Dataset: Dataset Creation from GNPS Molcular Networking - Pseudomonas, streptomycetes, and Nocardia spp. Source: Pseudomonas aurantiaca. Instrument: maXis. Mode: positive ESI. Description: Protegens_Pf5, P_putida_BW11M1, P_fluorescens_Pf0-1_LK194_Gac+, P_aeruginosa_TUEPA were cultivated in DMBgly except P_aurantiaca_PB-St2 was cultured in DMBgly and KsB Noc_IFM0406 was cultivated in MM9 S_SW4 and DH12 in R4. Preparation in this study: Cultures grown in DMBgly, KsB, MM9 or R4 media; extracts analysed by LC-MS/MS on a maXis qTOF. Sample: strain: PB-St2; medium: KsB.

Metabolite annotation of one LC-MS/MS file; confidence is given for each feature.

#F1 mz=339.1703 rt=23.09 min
339.1715 212 (C20H23N2O3+ (precursor))
321.1610 260
293.2480 211
249.1030 223
228.0855 477
227.0820 3113 (C13H11N2O2+ (C7H12O lost))
226.0745 1720 (C13H10N2O2+•)
210.0749 1550
209.0715 10000 (C13H9N2O+ (C7H14O2 lost))
208.0638 1216 (C13H8N2O+•)
207.0564 261
182.0826 690
181.0766 2808 (C12H9N2+ (C8H14O3 lost))
180.0688 470
113.0964 409 (C7H13O+)
85.1013 837 (C6H13+)
What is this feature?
Composition C20H23N2O3+; not identified further. Likely class: Diazanaphthalenes.

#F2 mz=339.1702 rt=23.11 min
321.1600 313
228.0856 485
227.0820 3091 (C13H11N2O2+ (C7H12O lost))
226.0742 1771 (C13H10N2O2+•)
210.0751 1447
209.0714 10000 (C13H9N2O+ (C7H14O2 lost))
208.0636 1228 (C13H8N2O+•)
207.0561 260
183.0912 235
182.0831 731
181.0763 2854 (C12H9N2+ (C8H14O3 lost))
180.0688 435
113.0962 470 (C7H13O+)
85.1013 871 (C6H13+)
What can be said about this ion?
Composition C20H23N2O3+; not identified further. Likely class: Diazanaphthalenes.

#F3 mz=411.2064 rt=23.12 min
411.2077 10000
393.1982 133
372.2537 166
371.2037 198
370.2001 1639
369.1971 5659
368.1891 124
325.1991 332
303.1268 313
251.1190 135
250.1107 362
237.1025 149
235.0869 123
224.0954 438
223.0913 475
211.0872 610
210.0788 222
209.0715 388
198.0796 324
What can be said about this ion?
Unassigned.

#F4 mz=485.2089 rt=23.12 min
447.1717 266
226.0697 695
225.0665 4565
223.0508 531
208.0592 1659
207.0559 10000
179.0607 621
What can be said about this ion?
Not annotated.

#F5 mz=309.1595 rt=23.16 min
309.1604 7690 (C19H21N2O2+ (precursor))
303.1277 445
292.1533 2305
291.1500 10000 (C19H19N2O+ (H2O lost))
287.1499 499
273.1394 422 (C19H17N2+ (2 H2O lost))
263.1548 862 (C18H19N2+ (CH2O2 lost))
262.1109 435
249.1010 553
248.0951 1726 (C16H12N2O+•)
239.0820 394
236.0933 851
235.0867 2849 (C15H11N2O+ (C4H10O lost))
234.0795 3513 (C15H10N2O+•)
221.0714 1331 (C14H9N2O+ (C5H12O lost))
219.0918 535 (C15H11N2+ (C4H10O2 lost))
218.0844 428
210.0765 419
209.0715 2350 (C13H9N2O+ (C6H12O lost))
207.0919 379
197.0717 427 (C12H9N2O+ (C7H12O lost))
193.0766 547 (C13H9N2+ (C6H12O2 lost))
What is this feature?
Likely formula C19H20N2O2 ([M+H]+, ion C19H21N2O2+).

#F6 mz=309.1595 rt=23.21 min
309.1606 8247 (C19H21N2O2+ (precursor))
303.1277 520
292.1534 2253
291.1499 10000 (C19H19N2O+ (H2O lost))
287.1501 695
273.1393 377
263.1548 778 (C18H19N2+ (CH2O2 lost))
262.1105 392
249.1013 529
248.0953 1674 (C16H12N2O+•)
239.0818 365
236.0934 856
235.0867 2729 (C15H11N2O+ (C4H10O lost))
234.0795 3540 (C15H10N2O+•)
223.0868 341
221.0716 1191 (C14H9N2O+ (C5H12O lost))
219.0919 415 (C15H11N2+ (C4H10O2 lost))
218.0843 329
210.0763 428
209.0717 2573 (C13H9N2O+ (C6H12O lost))
207.0924 306
193.0767 516 (C13H9N2+ (C6H12O2 lost))
Identity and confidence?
Likely formula C19H20N2O2 ([M+H]+, ion C19H21N2O2+).

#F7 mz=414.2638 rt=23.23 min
412.2111 693
411.2074 297
374.2613 367
373.2575 2605
372.2542 10000 (C23H34NO3+ (C2H2O lost))
370.2007 328
369.1974 268
355.2277 264
302.1758 1006 (C18H24NO3+ (C7H12O lost))
289.1631 212
288.1600 1136 (C17H22NO3+ (C8H14O lost))
218.0817 306
108.0448 364
Best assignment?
Likely formula C25H35NO4 ([M+H]+, ion C25H36NO4+).

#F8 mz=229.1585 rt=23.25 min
229.1590 1567 (C16H21O+ (precursor))
212.1525 379
211.1487 2654 (C16H19+ (H2O lost))
185.1335 3110 (C14H17+ (C2H4O lost))
183.1172 716 (C14H15+ (C2H6O lost))
169.1012 1864 (C13H13+ (C3H8O lost))
155.0863 1313 (C12H11+ (C4H10O lost))
146.1047 1799
145.1015 10000 (C11H13+ (C5H8O lost))
144.0891 529
143.0859 5117 (C11H11+ (C5H10O lost))
141.0703 1041 (C11H9+ (C5H12O lost))
131.0859 717 (C10H11+ (C6H10O lost))
129.0699 1305 (C10H9+ (C6H12O lost))
128.0622 421
117.0703 1144 (C9H9+ (C7H12O lost))
105.0698 1192 (C8H9+ (C8H12O lost))
91.0545 923 (C7H7+ (C9H14O lost))
81.0699 959 (C6H9+ (C10H12O lost))
79.0548 433 (C6H7+ (C10H14O lost))
69.0699 500 (C5H9+ (C11H12O lost))
67.0543 425 (C5H7+ (C11H14O lost))
What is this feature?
Composition C16H21O+; not identified further.

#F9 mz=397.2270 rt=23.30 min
397.2281 10000 (C27H29N2O+ (precursor))
395.2130 1876
379.1094 442
362.1011 487
361.0978 1824
303.1273 1351
250.1096 513
249.1025 514 (C16H13N2O+ (C11H16 lost))
238.1103 637
237.1019 559 (C15H13N2O+ (C12H16 lost))
236.0948 1324 (C15H12N2O+•)
226.1062 690
225.1032 4060 (C14H13N2O+ (C13H16 lost))
224.0924 1553
223.0872 7207 (C14H11N2O+ (C13H18 lost))
211.0871 2234 (C13H11N2O+ (C14H18 lost))
210.0791 520
209.0714 576 (C13H9N2O+ (C14H20 lost))
199.0827 501
198.0792 3604 (C12H10N2O+•)
197.1083 623 (C13H13N2+)
105.0702 967 (C8H9+)
Best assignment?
Composition C27H29N2O+; not identified further.

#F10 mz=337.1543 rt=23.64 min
337.1554 645 (C20H21N2O3+ (precursor))
321.1497 303
320.1481 2683
319.1446 10000 (C20H19N2O2+ (H2O lost))
302.1373 519
301.1342 2124 (C20H17N2O+ (2 H2O lost))
286.1103 366
264.0857 724
263.0819 3330 (C16H11N2O2+ (C4H10O lost))
262.0745 311
255.1277 218
254.0644 814
253.0613 4944 (C14H9N2O3+ (C6H12 lost))
251.0821 1016 (C15H11N2O2+ (C5H10O lost))
239.0817 245
236.0541 474
235.0870 231
235.0507 2629
221.0719 267
193.0766 274
120.0447 564 (C7H6NO+)
98.9755 272
What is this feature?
Likely formula C20H20N2O3 ([M+H]+, ion C20H21N2O3+). Likely class: Diazanaphthalenes.

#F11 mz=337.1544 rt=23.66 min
337.1552 679 (C20H21N2O3+ (precursor))
321.1515 320
320.1482 2483
319.1449 10000 (C20H19N2O2+ (H2O lost))
302.1375 559
301.1341 2158 (C20H17N2O+ (2 H2O lost))
286.1110 321
264.0857 712
263.0821 3315 (C16H11N2O2+ (C4H10O lost))
262.0742 222
254.0649 917
253.0613 5166 (C14H9N2O3+ (C6H12 lost))
251.0827 923 (C15H11N2O2+ (C5H10O lost))
237.0656 258
236.0542 404
235.0867 285
235.0508 2500
221.0713 241
179.0611 319
120.0449 344
Which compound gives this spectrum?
Likely formula C20H20N2O3 ([M+H]+, ion C20H21N2O3+). Likely class: Diazanaphthalenes.

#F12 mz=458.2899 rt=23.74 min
422.2696 610 (C27H36NO3+ (2 H2O lost))
399.2728 2231
398.2698 7417 (C25H36NO3+ (C2H4O2 lost))
380.2590 1366 (C25H34NO2+ (C2H6O3 lost))
346.2022 1063 (C20H28NO4+ (C7H12O lost))
329.1941 506
328.1913 2185 (C20H26NO3+ (C7H14O2 lost))
310.1810 1949 (C20H24NO2+ (C7H16O3 lost))
305.1952 725
304.1913 3088 (C18H26NO3+ (C9H14O2 lost))
297.1703 709
296.1650 1516 (C19H22NO2+ (C8H18O3 lost))
287.1838 2467
286.1809 10000 (C18H24NO2+ (C9H16O3 lost))
269.1543 436 (C18H21O2+ (C9H19NO3 lost))
268.1701 723 (C18H22NO+ (C9H18O4 lost))
258.1859 1550 (C17H24NO+)
244.1701 1213 (C16H22NO+)
226.0870 634 (C14H12NO2+)
202.0869 2096 (C12H12NO2+)
188.0716 460 (C11H10NO2+)
85.1012 454 (C6H13+)
What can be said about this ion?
Composition C27H40NO5+; not identified further.

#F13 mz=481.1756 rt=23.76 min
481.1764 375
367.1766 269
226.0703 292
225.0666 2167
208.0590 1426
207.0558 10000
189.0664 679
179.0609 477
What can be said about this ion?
Unassigned.

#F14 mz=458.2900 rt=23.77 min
422.2705 573 (C27H36NO3+ (2 H2O lost))
399.2730 2050
398.2699 7319 (C25H36NO3+ (C2H4O2 lost))
380.2594 1317 (C25H34NO2+ (C2H6O3 lost))
346.2025 1116 (C20H28NO4+ (C7H12O lost))
328.1913 1993 (C20H26NO3+ (C7H14O2 lost))
314.1752 448 (C19H24NO3+ (C8H16O2 lost))
310.1803 1476 (C20H24NO2+ (C7H16O3 lost))
305.1945 597
304.1915 3115 (C18H26NO3+ (C9H14O2 lost))
297.1707 612
296.1645 1290 (C19H22NO2+ (C8H18O3 lost))
287.1841 1975
287.1643 594 (C18H23O3+ (C9H17NO2 lost))
286.1808 10000 (C18H24NO2+ (C9H16O3 lost))
268.1705 714 (C18H22NO+ (C9H18O4 lost))
258.1858 1560 (C17H24NO+)
244.1702 1046 (C16H22NO+)
226.0869 505 (C14H12NO2+)
202.0869 2341 (C12H12NO2+)
188.0714 516 (C11H10NO2+)
85.1014 529 (C6H13+)
What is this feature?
Composition C27H40NO5+; not identified further.

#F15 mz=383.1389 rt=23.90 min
383.1397 10000 (C24H19N2O3+ (precursor))
367.1332 135
366.1318 1116
365.1291 4619 (C24H17N2O2+ (H2O lost))
347.1179 307 (C24H15N2O+ (2 H2O lost))
337.1329 377
323.1140 121
322.1107 418
321.1045 122
319.1239 193 (C23H15N2+ (CH2O2 + H2O lost))
309.1383 198 (C22H17N2+ (C2H2O3 lost))
295.0872 147
294.1153 265
251.0826 145
247.0859 227
236.0898 188
235.0871 1250 (C15H11N2O+ (C9H8O2 lost))
234.0780 194
207.0918 1018 (C14H11N2+ (C10H8O3 lost))
207.0556 161
132.0524 413
131.0495 4280 (C9H7O+)
What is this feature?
Likely formula C24H18N2O3 ([M+H]+, ion C24H19N2O3+).

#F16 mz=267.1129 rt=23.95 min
267.1127 768 (C16H15N2O2+ (precursor))
251.1109 202
250.1059 1810
249.1028 10000 (C16H13N2O+ (H2O lost))
234.0792 310
222.1116 265
221.1073 1827 (C15H13N2+ (CH2O2 lost))
221.0705 214
206.0842 911
205.0767 273
83.0493 376
What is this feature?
Likely formula C16H14N2O2 ([M+H]+, ion C16H15N2O2+).

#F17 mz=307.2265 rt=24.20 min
266.1055 2478
261.2218 5688 (C18H29O+ (CH2O2 lost))
248.0949 4512
237.1493 4312 (C14H21O3+ (C5H10 lost))
222.1499 3318
220.0998 4973
203.1803 2983 (C15H23+ (C4H8O3 lost))
191.1434 10000 (C13H19O+ (C6H12O2 lost))
135.1167 4285 (C10H15+ (C9H16O3 lost))
121.1022 3040 (C9H13+ (C10H18O3 lost))
121.0664 2369
119.0862 3723 (C9H11+ (C10H20O3 lost))
109.1015 2639 (C8H13+ (C11H18O3 lost))
109.0654 2461 (C7H9O+ (C12H22O2 lost))
107.0863 5493 (C8H11+)
105.0701 2644 (C8H9+)
95.0861 5879 (C7H11+)
93.0697 5215 (C7H9+)
91.0546 7432 (C7H7+)
83.0858 7129 (C6H11+)
81.0695 5059 (C6H9+)
69.0702 5352 (C5H9+)
Which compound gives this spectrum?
Composition C19H31O3+; not identified further.

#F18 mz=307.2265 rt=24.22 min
307.2271 2140 (C19H31O3+ (precursor))
266.1054 1923
261.2214 5361 (C18H29O+ (CH2O2 lost))
248.0940 4187
243.2113 1908 (C18H27+ (CH2O2 + H2O lost))
237.1492 3716 (C14H21O3+ (C5H10 lost))
220.1002 4492
203.1798 1957 (C15H23+ (C4H8O3 lost))
191.1434 10000 (C13H19O+ (C6H12O2 lost))
135.1181 3623 (C10H15+ (C9H16O3 lost))
121.1015 2544 (C9H13+ (C10H18O3 lost))
121.0652 2517 (C8H9O+ (C11H22O2 lost))
119.0862 2566 (C9H11+ (C10H20O3 lost))
107.0857 4846 (C8H11+)
105.0701 2983 (C8H9+)
95.0853 4275 (C7H11+)
93.0700 4758 (C7H9+)
91.0545 3889 (C7H7+)
83.0857 6509 (C6H11+)
81.0701 4475 (C6H9+)
69.0700 4250 (C5H9+)
67.0540 2483 (C5H7+)
Which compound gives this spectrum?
Composition C19H31O3+; not identified further.

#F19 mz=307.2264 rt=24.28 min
305.2092 1666
304.2283 1285
289.2173 1810 (C19H29O2+ (H2O lost))
265.2170 3607 (C17H29O2+ (C2H2O lost))
261.2222 1561 (C18H29O+ (CH2O2 lost))
248.0948 1683
247.1699 2903 (C16H23O2+ (C3H8O lost))
237.1494 1612 (C14H21O3+ (C5H10 lost))
234.1571 1848
233.1543 10000 (C15H21O2+ (C4H10O lost))
220.1009 1990
205.1230 1455 (C13H17O2+ (C6H14O lost))
195.1385 2078 (C12H19O2+ (C7H12O lost))
193.1593 1230 (C13H21O+ (C6H10O2 lost))
191.1434 3974 (C13H19O+ (C6H12O2 lost))
181.1228 3849 (C11H17O2+ (C8H14O lost))
111.0444 1733 (C6H7O2+ (C13H24O lost))
107.0864 1167 (C8H11+)
95.0857 1469 (C7H11+)
93.0700 1982 (C7H9+)
83.0855 2887 (C6H11+)
81.0699 2238 (C6H9+)
What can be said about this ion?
Composition C19H31O3+; not identified further.

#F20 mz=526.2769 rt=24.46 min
526.2783 10000 (C28H41NNaO7+ (precursor))
510.2733 314
509.2716 1664
509.2062 855
508.2677 5400 (C28H39NNaO6+ (H2O lost))
492.2025 389
491.1979 1119
490.2574 765
466.2588 676
463.2046 318
439.2673 560
438.2616 1986 (C25H37NNaO4+ (C3H4O3 lost))
366.1676 324 (C20H25NNaO4+ (C8H16O3 lost))
293.1268 316
285.1694 326 (C15H25O5+)
283.1306 306 (C16H20NaO3+)
267.1639 567
251.0810 1064
235.0874 639
225.0660 323
207.0558 598
194.1544 610 (C12H20NO+)
Best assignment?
Likely formula C28H41NO7 ([M+Na]+, ion C28H41NNaO7+).
